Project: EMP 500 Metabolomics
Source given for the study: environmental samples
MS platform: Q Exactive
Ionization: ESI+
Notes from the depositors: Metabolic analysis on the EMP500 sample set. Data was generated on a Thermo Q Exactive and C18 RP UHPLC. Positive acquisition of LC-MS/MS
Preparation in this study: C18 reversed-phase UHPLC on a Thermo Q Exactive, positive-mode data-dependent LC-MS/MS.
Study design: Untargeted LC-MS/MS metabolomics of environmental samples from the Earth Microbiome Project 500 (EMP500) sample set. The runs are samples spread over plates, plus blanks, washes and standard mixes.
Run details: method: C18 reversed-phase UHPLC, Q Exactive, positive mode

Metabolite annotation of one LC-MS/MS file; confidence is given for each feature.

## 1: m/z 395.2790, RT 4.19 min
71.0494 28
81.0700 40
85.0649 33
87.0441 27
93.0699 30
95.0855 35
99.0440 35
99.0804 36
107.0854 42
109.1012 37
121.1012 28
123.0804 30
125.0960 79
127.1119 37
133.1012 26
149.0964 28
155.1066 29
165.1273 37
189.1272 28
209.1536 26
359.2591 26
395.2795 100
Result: Composition C23H39O5+; not identified further. (p = 0.98).
Assigned peaks: 395.2795 precursor; 359.2591 C23H35O3+ (2 H2O lost); 209.1536 C13H21O2+; 189.1272 C13H17O+; 165.1273 C11H17O+; 155.1066 C9H15O2+; 149.0964 C10H13O+; 133.1012 C10H13+; 127.1119 C8H15O+; 125.0960 C8H13O+; 123.0804 C8H11O+; 121.1012 C9H13+; 109.1012 C8H13+; 107.0854 C8H11+; 99.0804 C6H11O+; 99.0440 C5H7O2+; 95.0855 C7H11+; 93.0699 C7H9+; 87.0441 C4H7O2+; 85.0649 C5H9O+; 81.0700 C6H9+; 71.0494 C4H7O+

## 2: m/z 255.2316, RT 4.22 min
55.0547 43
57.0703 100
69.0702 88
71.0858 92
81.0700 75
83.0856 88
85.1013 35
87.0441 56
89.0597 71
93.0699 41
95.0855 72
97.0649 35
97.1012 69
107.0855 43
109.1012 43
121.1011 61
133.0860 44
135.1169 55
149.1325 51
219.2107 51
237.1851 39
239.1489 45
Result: Composition C16H31O2+; not identified further. Class: Fatty Acyls. (p = 1.00).
Assigned peaks: 219.2107 C16H27+ (2 H2O lost); 135.1169 C10H15+; 121.1011 C9H13+; 109.1012 C8H13+; 107.0855 C8H11+; 97.1012 C7H13+; 97.0649 C6H9O+; 95.0855 C7H11+; 93.0699 C7H9+; 87.0441 C4H7O2+; 85.1013 C6H13+; 83.0856 C6H11+; 81.0700 C6H9+; 71.0858 C5H11+; 69.0702 C5H9+; 57.0703 C4H9+; 55.0547 C4H7+

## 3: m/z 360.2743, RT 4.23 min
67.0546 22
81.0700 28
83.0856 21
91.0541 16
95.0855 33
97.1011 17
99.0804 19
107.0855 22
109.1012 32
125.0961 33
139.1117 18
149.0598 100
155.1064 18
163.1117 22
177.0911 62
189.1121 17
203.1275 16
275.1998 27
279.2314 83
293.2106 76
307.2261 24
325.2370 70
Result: C19H38NO5+; most likely C19H34O5 as [M+NH4]+. No structure assigned. Class: Fatty Acyls. (p = 0.97).
Assigned peaks: 325.2370 C19H33O4+ (H2O + NH3 lost); 307.2261 C19H31O3+ (2 H2O + NH3 lost); 293.2106 C18H29O3+ (CH9NO2 lost); 279.2314 C18H31O2+ (CH7NO3 lost); 275.1998 C18H27O2+ (CH11NO3 lost); 203.1275 C10H19O4+; 189.1121 C9H17O4+; 177.0911 C11H13O2+; 163.1117 C11H15O+; 155.1064 C9H15O2+; 149.0598 C9H9O2+; 139.1117 C9H15O+; 125.0961 C8H13O+; 109.1012 C8H13+; 107.0855 C8H11+; 99.0804 C6H11O+; 97.1011 C7H13+; 95.0855 C7H11+; 91.0541 C7H7+; 83.0856 C6H11+; 81.0700 C6H9+; 67.0546 C5H7+

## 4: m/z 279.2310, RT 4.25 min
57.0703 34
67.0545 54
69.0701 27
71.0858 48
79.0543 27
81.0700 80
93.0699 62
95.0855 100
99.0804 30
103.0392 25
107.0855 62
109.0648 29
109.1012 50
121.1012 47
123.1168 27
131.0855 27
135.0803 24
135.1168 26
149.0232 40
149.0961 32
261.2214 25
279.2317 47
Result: Composition C18H31O2+; not identified further. Class: Fatty Acyls. (p = 1.00).
Assigned peaks: 279.2317 precursor; 261.2214 C18H29O+ (H2O lost); 149.0961 C10H13O+; 135.1168 C10H15+; 135.0803 C9H11O+; 131.0855 C10H11+; 123.1168 C9H15+; 121.1012 C9H13+; 109.1012 C8H13+; 109.0648 C7H9O+; 107.0855 C8H11+; 99.0804 C6H11O+; 95.0855 C7H11+; 93.0699 C7H9+; 81.0700 C6H9+; 79.0543 C6H7+; 71.0858 C5H11+; 69.0701 C5H9+; 67.0545 C5H7+; 57.0703 C4H9+

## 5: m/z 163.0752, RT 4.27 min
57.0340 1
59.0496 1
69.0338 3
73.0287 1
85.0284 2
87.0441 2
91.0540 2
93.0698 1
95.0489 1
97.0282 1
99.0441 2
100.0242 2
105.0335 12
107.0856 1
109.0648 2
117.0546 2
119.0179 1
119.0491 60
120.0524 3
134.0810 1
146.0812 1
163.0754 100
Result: Composition C10H11O2+; not identified further. May be an in-source fragment. (p = 1.00).
Assigned peaks: 163.0754 precursor; 119.0491 C8H7O+ (C2H4O lost); 105.0335 C7H5O+ (C3H6O lost); 69.0338 C4H5O+ (C6H6O lost)

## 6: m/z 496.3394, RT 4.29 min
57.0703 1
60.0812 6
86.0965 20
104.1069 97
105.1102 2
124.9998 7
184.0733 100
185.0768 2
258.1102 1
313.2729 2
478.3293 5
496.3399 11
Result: [M+H]+ of LPC 16:0, C24H50NO7P (rule-based lipid annotation).
Assigned peaks: 496.3399 precursor; 478.3293 C24H49NO6P+ (H2O lost); 184.0733 C5H15NO4P+; 124.9998 C2H6O4P+; 104.1069 C5H14NO+; 86.0965 C5H12N+; 60.0812 C3H10N+

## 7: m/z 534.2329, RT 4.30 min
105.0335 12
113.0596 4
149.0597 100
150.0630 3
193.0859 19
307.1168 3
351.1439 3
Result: C27H36NO10+; most likely C27H32O10 as [M+NH4]+. No structure assigned. Class: Benzene and substituted derivatives. (p = 0.97).
Assigned peaks: 193.0859 C11H13O3+; 149.0597 C9H9O2+; 113.0596 C6H9O2+; 105.0335 C7H5O+
Possible structures for C27H32O10 [M+NH4]+ (probability): O=C(CCCC(=O)OCCOCCOC(=O)c1ccccc1)OCCOCCOC(=O)c1ccccc1 (in silico) (0.20); none of these (0.80)

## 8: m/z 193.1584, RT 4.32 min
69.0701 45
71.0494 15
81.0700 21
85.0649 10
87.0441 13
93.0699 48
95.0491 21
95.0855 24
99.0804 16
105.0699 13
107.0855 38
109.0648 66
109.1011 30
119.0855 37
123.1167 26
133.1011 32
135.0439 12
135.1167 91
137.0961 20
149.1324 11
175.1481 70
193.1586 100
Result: Composition C13H21O+; not identified further. (p = 1.00).
Assigned peaks: 193.1586 precursor; 175.1481 C13H19+ (H2O lost); 149.1324 C11H17+ (C2H4O lost); 137.0961 C9H13O+ (C4H8 lost); 135.1167 C10H15+ (C3H6O lost); 133.1011 C10H13+ (C3H8O lost); 123.1167 C9H15+ (C4H6O lost); 119.0855 C9H11+ (C4H10O lost); 109.1011 C8H13+ (C5H8O lost); 109.0648 C7H9O+ (C6H12 lost); 107.0855 C8H11+ (C5H10O lost); 105.0699 C8H9+ (C5H12O lost); 99.0804 C6H11O+ (C7H10 lost); 95.0855 C7H11+ (C6H10O lost); 95.0491 C6H7O+ (C7H14 lost); 93.0699 C7H9+; 85.0649 C5H9O+; 81.0700 C6H9+; 71.0494 C4H7O+; 69.0701 C5H9+
Possible structures for C13H20O [M+H]+ (probability): Ionone, CC(=O)C=CC1C(C)=CCCC1(C)C (0.39); pseudoionone, CC(=O)C=CC=C(C)CCC=C(C)C (0.10); 7-methyl-4-propan-2-yl-1,3,3a,4,5,7a-hexahydroinden-2-one, CC1=CCC(C(C)C)C2CC(=O)CC12 (0.04); none of these (0.47)

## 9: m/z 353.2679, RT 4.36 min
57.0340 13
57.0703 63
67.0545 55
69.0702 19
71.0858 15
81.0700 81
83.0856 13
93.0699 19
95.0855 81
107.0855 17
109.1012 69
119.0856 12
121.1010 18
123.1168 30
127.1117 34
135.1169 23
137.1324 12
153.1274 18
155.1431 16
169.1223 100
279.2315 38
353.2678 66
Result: Composition C21H37O4+; not identified further. (p = 1.00).
Assigned peaks: 353.2678 precursor; 279.2315 C18H31O2+ (C3H6O2 lost); 169.1223 C10H17O2+; 155.1431 C10H19O+; 153.1274 C10H17O+; 137.1324 C10H17+; 135.1169 C10H15+; 127.1117 C8H15O+; 123.1168 C9H15+; 121.1010 C9H13+; 119.0856 C9H11+; 109.1012 C8H13+; 107.0855 C8H11+; 95.0855 C7H11+; 93.0699 C7H9+; 83.0856 C6H11+; 81.0700 C6H9+; 71.0858 C5H11+; 69.0702 C5H9+; 67.0545 C5H7+; 57.0703 C4H9+; 57.0340 C3H5O+

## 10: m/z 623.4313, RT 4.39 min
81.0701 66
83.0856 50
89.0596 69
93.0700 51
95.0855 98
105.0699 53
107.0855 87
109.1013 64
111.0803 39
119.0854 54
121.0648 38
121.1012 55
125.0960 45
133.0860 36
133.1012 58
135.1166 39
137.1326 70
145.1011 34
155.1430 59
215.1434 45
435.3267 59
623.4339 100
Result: Composition C39H59O6+; not identified further. (p = 0.97).
Assigned peaks: 623.4339 precursor; 435.3267 C30H43O2+; 215.1434 C15H19O+; 155.1430 C10H19O+; 145.1011 C11H13+; 137.1326 C10H17+; 135.1166 C10H15+; 133.1012 C10H13+; 125.0960 C8H13O+; 121.1012 C9H13+; 121.0648 C8H9O+; 119.0854 C9H11+; 111.0803 C7H11O+; 109.1013 C8H13+; 107.0855 C8H11+; 105.0699 C8H9+; 95.0855 C7H11+; 93.0700 C7H9+; 83.0856 C6H11+; 81.0701 C6H9+

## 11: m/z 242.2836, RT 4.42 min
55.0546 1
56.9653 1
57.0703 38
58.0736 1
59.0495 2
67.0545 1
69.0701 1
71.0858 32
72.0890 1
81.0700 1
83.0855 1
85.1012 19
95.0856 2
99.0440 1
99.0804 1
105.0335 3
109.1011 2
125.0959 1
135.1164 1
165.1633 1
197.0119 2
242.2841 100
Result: Composition C16H36N+; not identified further. Class: Organonitrogen compounds. (p = 1.00).
Assigned peaks: 242.2841 precursor; 85.1012 C6H13+; 71.0858 C5H11+; 57.0703 C4H9+

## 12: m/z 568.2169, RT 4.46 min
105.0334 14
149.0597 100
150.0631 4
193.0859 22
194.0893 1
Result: C30H34NO10+; most likely C30H30O10 as [M+NH4]+. No structure assigned. (p = 0.99).
Assigned peaks: 193.0859 C11H13O3+; 149.0597 C9H9O2+; 105.0334 C7H5O+
Possible structures for C30H30O10 [M+NH4]+ (probability): O=C(OCCOCCOC(=O)c1ccccc1C(=O)OCCOCCOC(=O)c1ccccc1)c1ccccc1 (in silico) (0.19); none of these (0.81)

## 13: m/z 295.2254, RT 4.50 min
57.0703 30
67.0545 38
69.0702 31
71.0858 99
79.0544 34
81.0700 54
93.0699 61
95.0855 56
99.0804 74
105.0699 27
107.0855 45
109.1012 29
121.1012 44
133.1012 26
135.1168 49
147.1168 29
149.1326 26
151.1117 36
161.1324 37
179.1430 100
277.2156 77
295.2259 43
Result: C18H30O3, seen as [M+H]+: FA 18:3;O. The places of the oxygens and of any double bond are not determined. Belongs to fatty acid.
Assigned peaks: 295.2259 precursor; 277.2156 C18H29O2+ (H2O lost); 179.1430 C12H19O+; 161.1324 C12H17+; 151.1117 C10H15O+; 149.1326 C11H17+; 147.1168 C11H15+; 135.1168 C10H15+; 133.1012 C10H13+; 121.1012 C9H13+; 109.1012 C8H13+; 107.0855 C8H11+; 105.0699 C8H9+; 99.0804 C6H11O+; 95.0855 C7H11+; 93.0699 C7H9+; 81.0700 C6H9+; 79.0544 C6H7+; 71.0858 C5H11+; 69.0702 C5H9+; 67.0545 C5H7+; 57.0703 C4H9+

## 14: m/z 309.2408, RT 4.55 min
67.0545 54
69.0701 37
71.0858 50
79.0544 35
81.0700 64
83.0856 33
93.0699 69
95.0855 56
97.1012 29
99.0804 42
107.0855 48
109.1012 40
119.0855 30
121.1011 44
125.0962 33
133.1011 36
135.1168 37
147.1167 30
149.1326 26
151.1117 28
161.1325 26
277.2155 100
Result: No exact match. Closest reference: FA 18:3;O ([M+H]+ 295.2268), shifted by +14.0157 (+CH2). (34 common, 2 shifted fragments) Likely C19H32O3, observed as [M+H]+. Suggests one more CH2 (methylated form or homolog). The formula is firmer than the structure.
Assigned peaks: 277.2155 C18H29O2+ (CH4O lost); 161.1325 C12H17+; 151.1117 C10H15O+; 149.1326 C11H17+; 147.1167 C11H15+; 135.1168 C10H15+; 133.1011 C10H13+; 125.0962 C8H13O+; 121.1011 C9H13+; 119.0855 C9H11+; 109.1012 C8H13+; 107.0855 C8H11+; 99.0804 C6H11O+; 97.1012 C7H13+; 95.0855 C7H11+; 93.0699 C7H9+; 83.0856 C6H11+; 81.0700 C6H9+; 79.0544 C6H7+; 71.0858 C5H11+; 69.0701 C5H9+; 67.0545 C5H7+

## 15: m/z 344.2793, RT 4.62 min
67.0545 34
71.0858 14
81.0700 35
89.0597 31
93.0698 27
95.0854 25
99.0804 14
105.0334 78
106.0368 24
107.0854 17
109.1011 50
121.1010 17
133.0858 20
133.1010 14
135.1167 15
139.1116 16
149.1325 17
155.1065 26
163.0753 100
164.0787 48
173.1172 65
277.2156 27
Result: C19H38NO4+; most likely C19H34O4 as [M+NH4]+. No structure assigned. (p = 0.96).
Assigned peaks: 277.2156 C18H29O2+ (CH9NO2 lost); 173.1172 C9H17O3+; 163.0753 C10H11O2+; 155.1065 C9H15O2+; 149.1325 C11H17+; 139.1116 C9H15O+; 135.1167 C10H15+; 133.1010 C10H13+; 121.1010 C9H13+; 109.1011 C8H13+; 107.0854 C8H11+; 105.0334 C7H5O+; 99.0804 C6H11O+; 95.0854 C7H11+; 93.0698 C7H9+; 81.0700 C6H9+; 71.0858 C5H11+; 67.0545 C5H7+

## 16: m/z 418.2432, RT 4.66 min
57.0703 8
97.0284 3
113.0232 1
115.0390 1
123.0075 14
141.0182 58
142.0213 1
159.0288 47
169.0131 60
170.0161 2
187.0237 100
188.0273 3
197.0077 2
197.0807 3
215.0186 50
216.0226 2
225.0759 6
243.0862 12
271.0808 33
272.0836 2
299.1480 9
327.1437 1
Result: C20H36NO8+; most likely C20H32O8 as [M+NH4]+. No structure assigned. Class: Carboxylic acids and derivatives. (p = 0.98).
Assigned peaks: 299.1480 C15H23O6+; 243.0862 C11H15O6+; 225.0759 C11H13O5+; 215.0186 C8H7O7+; 187.0237 C7H7O6+; 169.0131 C7H5O5+; 159.0288 C6H7O5+; 141.0182 C6H5O4+; 57.0703 C4H9+

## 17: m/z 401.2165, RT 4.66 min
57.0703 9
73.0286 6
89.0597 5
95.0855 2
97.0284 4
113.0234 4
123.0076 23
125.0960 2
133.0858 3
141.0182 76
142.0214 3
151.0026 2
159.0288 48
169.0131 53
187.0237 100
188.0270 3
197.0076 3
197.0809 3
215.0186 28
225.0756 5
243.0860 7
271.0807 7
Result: C20H33O8+; most likely C20H32O8 as [M+H]+. No structure assigned. Class: Carboxylic acids and derivatives. (p = 0.98).
Assigned peaks: 271.0807 C12H15O7+; 243.0860 C11H15O6+; 225.0756 C11H13O5+; 215.0186 C8H7O7+; 187.0237 C7H7O6+; 169.0131 C7H5O5+; 159.0288 C6H7O5+; 141.0182 C6H5O4+; 97.0284 C5H5O2+; 89.0597 C4H9O2+; 73.0286 C3H5O2+; 57.0703 C4H9+

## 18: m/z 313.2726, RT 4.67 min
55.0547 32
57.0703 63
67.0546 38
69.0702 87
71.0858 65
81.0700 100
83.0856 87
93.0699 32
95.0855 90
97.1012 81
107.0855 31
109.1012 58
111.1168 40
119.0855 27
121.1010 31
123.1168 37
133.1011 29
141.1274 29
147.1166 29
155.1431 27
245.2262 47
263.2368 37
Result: Composition C19H37O3+; not identified further. Class: Fatty Acyls. (p = 1.00).
Assigned peaks: 263.2368 C18H31O+ (CH6O2 lost); 245.2262 C18H29+ (CH8O3 lost); 155.1431 C10H19O+; 147.1166 C11H15+; 141.1274 C9H17O+; 133.1011 C10H13+; 123.1168 C9H15+; 121.1010 C9H13+; 119.0855 C9H11+; 111.1168 C8H15+; 109.1012 C8H13+; 107.0855 C8H11+; 97.1012 C7H13+; 95.0855 C7H11+; 93.0699 C7H9+; 83.0856 C6H11+; 81.0700 C6H9+; 71.0858 C5H11+; 69.0702 C5H9+; 67.0546 C5H7+; 57.0703 C4H9+; 55.0547 C4H7+
Possible structures for C19H36O3 [M+H]+ (probability): CCCCCCCCC1OC1CCCCCCCC(=O)OC (0.11); none of these (0.89)

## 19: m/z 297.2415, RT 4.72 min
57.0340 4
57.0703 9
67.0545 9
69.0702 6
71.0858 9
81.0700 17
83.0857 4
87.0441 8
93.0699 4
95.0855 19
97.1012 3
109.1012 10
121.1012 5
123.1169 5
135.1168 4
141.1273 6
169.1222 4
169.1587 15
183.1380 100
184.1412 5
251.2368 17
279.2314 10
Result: Composition C18H33O3+; not identified further. (p = 0.99).
Assigned peaks: 279.2314 C18H31O2+ (H2O lost); 251.2368 C17H31O+ (CH2O2 lost); 183.1380 C11H19O2+; 169.1587 C11H21O+; 141.1273 C9H17O+; 135.1168 C10H15+; 123.1169 C9H15+; 121.1012 C9H13+; 109.1012 C8H13+; 95.0855 C7H11+; 93.0699 C7H9+; 87.0441 C4H7O2+; 83.0857 C6H11+; 81.0700 C6H9+; 71.0858 C5H11+; 69.0702 C5H9+; 67.0545 C5H7+; 57.0703 C4H9+

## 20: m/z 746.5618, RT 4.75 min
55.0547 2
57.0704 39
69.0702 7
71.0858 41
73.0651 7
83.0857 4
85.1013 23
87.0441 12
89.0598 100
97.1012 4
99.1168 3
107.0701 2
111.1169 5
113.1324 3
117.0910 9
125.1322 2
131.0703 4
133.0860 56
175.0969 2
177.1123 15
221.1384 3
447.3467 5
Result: C37H80NO13+; most likely C37H76O13 as [M+NH4]+. No structure assigned. Class: Organooxygen compounds. (p = 0.98).
Assigned peaks: 177.1123 C8H17O4+; 133.0860 C6H13O3+; 117.0910 C6H13O2+; 111.1169 C8H15+; 89.0598 C4H9O2+; 87.0441 C4H7O2+; 85.1013 C6H13+; 83.0857 C6H11+; 73.0651 C4H9O+; 71.0858 C5H11+; 69.0702 C5H9+; 57.0704 C4H9+
Possible structures for C37H76O13 [M+NH4]+ (probability): CCCCCCCCCCCCCOCCOCCOCCOCCOCCOCCOCCOCCOCCOCCOCCOCCO (0.30); CC(C)CCCCCCCCCCOCCOCCOCCOCCOCCOCCOCCOCCOCCOCCOCCOCCO (0.06); none of these (0.64)

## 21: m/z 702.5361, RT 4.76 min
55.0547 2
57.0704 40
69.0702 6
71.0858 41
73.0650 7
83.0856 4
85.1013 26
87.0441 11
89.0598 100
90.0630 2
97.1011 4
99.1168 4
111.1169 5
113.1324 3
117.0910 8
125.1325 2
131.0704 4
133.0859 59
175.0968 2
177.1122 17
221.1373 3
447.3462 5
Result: C35H76NO12+; most likely C35H72O12 as [M+NH4]+. No structure assigned. Class: Organooxygen compounds. (p = 0.96).
Assigned peaks: 177.1122 C8H17O4+; 133.0859 C6H13O3+; 117.0910 C6H13O2+; 111.1169 C8H15+; 99.1168 C7H15+; 97.1011 C7H13+; 89.0598 C4H9O2+; 87.0441 C4H7O2+; 85.1013 C6H13+; 83.0856 C6H11+; 73.0650 C4H9O+; 71.0858 C5H11+; 69.0702 C5H9+; 57.0704 C4H9+
Possible structures for C35H72O12 [M+NH4]+ (probability): CCCCCCCCCCCCCOCCOCCOCCOCCOCCOCCOCCOCCOCCOCCOCCO (0.30); CC(C)CCCCCCCCCCOCCOCCOCCOCCOCCOCCOCCOCCOCCOCCOCCO (0.08); none of these (0.62)

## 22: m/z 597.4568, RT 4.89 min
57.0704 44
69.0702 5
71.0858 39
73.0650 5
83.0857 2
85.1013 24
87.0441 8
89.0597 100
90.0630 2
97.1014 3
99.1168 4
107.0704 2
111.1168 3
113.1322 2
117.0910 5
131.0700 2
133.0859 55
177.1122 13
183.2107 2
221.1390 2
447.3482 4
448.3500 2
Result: C31H65O10+; most likely C31H64O10 as [M+H]+. No structure assigned. Class: Organooxygen compounds. (p = 0.99).
Assigned peaks: 177.1122 C8H17O4+; 133.0859 C6H13O3+; 117.0910 C6H13O2+; 89.0597 C4H9O2+; 87.0441 C4H7O2+; 85.1013 C6H13+; 73.0650 C4H9O+; 71.0858 C5H11+; 69.0702 C5H9+; 57.0704 C4H9+
Possible structures for C31H64O10 [M+H]+ (probability): CCCCCCCCCCCCCOCCOCCOCCOCCOCCOCCOCCOCCOCCO (0.29); CC(C)CCCCCCCCCCOCCOCCOCCOCCOCCOCCOCCOCCOCCO (0.06); CCCCCCCCCCC(C)COCCOCCOCCOCCOCCOCCOCCOCCOCCO (0.03); none of these (0.62)

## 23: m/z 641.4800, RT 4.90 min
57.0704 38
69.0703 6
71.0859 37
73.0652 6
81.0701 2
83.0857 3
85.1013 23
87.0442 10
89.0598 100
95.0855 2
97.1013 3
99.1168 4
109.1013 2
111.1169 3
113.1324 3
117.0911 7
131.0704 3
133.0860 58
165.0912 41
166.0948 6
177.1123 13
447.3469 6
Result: C33H69O11+; most likely C33H68O11 as [M+H]+. No structure assigned. Class: Organooxygen compounds. (p = 0.98).
Assigned peaks: 177.1123 C8H17O4+; 165.0912 C10H13O2+; 133.0860 C6H13O3+; 117.0911 C6H13O2+; 99.1168 C7H15+; 89.0598 C4H9O2+; 87.0442 C4H7O2+; 85.1013 C6H13+; 73.0652 C4H9O+; 71.0859 C5H11+; 69.0703 C5H9+; 57.0704 C4H9+
Possible structures for C33H68O11 [M+H]+ (probability): C13-Alcohol-10-ethoxylate, CCCCCCCCCCCCCOCCOCCOCCOCCOCCOCCOCCOCCOCCOCCO (0.30); CC(C)CCCCCCCCCCOCCOCCOCCOCCOCCOCCOCCOCCOCCOCCO (0.07); none of these (0.63)

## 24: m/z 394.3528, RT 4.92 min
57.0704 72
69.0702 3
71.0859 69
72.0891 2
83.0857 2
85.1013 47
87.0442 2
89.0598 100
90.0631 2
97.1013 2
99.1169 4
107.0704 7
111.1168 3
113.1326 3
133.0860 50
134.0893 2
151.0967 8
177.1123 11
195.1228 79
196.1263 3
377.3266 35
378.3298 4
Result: C21H48NO5+; most likely C21H44O5 as [M+NH4]+. No structure assigned. Class: Organooxygen compounds. (p = 0.99).
Assigned peaks: 377.3266 C21H45O5+ (NH3 lost); 195.1228 C8H19O5+; 151.0967 C6H15O4+; 107.0704 C4H11O3+; 99.1169 C7H15+; 85.1013 C6H13+; 71.0859 C5H11+; 57.0704 C4H9+
Possible structures for C21H44O5 [M+NH4]+ (probability): 2-[2-[2-(2-tridecoxyethoxy)ethoxy]ethoxy]ethanol, CCCCCCCCCCCCCOCCOCCOCCOCCO (0.30); 2-[2-[2-[2-(11-methyldodecoxy)ethoxy]ethoxy]ethoxy]ethanol, CC(C)CCCCCCCCCCOCCOCCOCCOCCO (0.05); none of these (0.65)

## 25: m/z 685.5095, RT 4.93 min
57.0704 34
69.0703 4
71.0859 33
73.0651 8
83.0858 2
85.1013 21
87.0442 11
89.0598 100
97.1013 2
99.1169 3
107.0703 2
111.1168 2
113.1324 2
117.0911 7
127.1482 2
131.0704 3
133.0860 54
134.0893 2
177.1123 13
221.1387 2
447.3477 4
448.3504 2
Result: C35H73O12+; most likely C35H72O12 as [M+H]+. No structure assigned. Class: Organooxygen compounds. (p = 0.99).
Assigned peaks: 177.1123 C8H17O4+; 133.0860 C6H13O3+; 117.0911 C6H13O2+; 89.0598 C4H9O2+; 87.0442 C4H7O2+; 85.1013 C6H13+; 73.0651 C4H9O+; 71.0859 C5H11+; 57.0704 C4H9+
Possible structures for C35H72O12 [M+H]+ (probability): CCCCCCCCCCCCCOCCOCCOCCOCCOCCOCCOCCOCCOCCOCCOCCO (0.30); CC(C)CCCCCCCCCCOCCOCCOCCOCCOCCOCCOCCOCCOCCOCCOCCO (0.09); CCCCCCC(C)CCCCCOCCOCCOCCOCCOCCOCCOCCOCCOCCOCCOCCO (in silico) (0.03); none of these (0.58)
